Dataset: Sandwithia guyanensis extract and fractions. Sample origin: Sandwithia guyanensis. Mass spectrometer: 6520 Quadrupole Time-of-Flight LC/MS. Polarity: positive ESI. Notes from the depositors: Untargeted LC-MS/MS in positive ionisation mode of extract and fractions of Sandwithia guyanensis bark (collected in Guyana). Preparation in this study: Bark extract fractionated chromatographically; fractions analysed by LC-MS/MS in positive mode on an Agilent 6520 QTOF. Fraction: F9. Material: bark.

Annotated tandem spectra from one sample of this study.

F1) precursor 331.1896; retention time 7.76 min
69.0704/424 <C5H9+>
91.0545/400 <C7H7+>
93.0702/403 <C7H9+>
95.0862/400 <C7H11+>
105.0705/633 <C8H9+>
107.0857/530 <C8H11+>
125.0962/999
131.0859/445 <C10H11+>
159.0812/474 <C11H11O+ (loss of C9H16O3)>
161.0962/399 <C11H13O+ (loss of C9H14O3)>
ID: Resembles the [M+H]+ spectrum of 9-hydroxy-1,4a-dimethyl-7-propan-2-yl-2,3,4,9,10,10a-hexahydrophenanthrene-1-carboxylic acid (CC(C)c1ccc2c(c1)C(O)CC1C(C)(C(=O)O)CCCC21C, m/z 317.2111); the precursor differs by +O -H2. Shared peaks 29, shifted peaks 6. Ion C20H27O4+, neutral C20H26O4. The link is tentative.

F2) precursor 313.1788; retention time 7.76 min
55.0543/763 <C4H7+>
67.0547/575 <C5H7+>
69.0708/711 <C5H9+>
91.0545/399 <C7H7+>
93.0697/416 <C7H9+>
95.0860/999 <C7H11+>
159.0800/435 <C11H11O+ (loss of C9H14O2)>
169.1012/436 <C13H13+ (loss of C7H12O3)>
173.0954/399 <C12H13O+ (loss of C8H12O2)>
197.0971/404 <C14H13O+ (loss of C6H12O2)>
ID: Ion formula C20H25O3+; adduct and structure open. Confidence 1.00.

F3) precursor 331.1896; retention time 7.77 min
67.0545/383 <C5H7+>
69.0338/420 <C4H5O+>
69.0702/423 <C5H9+>
91.0542/379 <C7H7+>
95.0861/471 <C7H11+>
105.0706/497 <C8H9+>
119.0854/402 <C9H11+>
125.0962/999 <C8H13O+>
159.0803/430 <C11H11O+ (loss of C9H16O3)>
161.0960/545 <C11H13O+ (loss of C9H14O3)>
ID: Ion C20H27O4+, likely [M+H]+ of C20H26O4; structure open. Confidence 0.85.
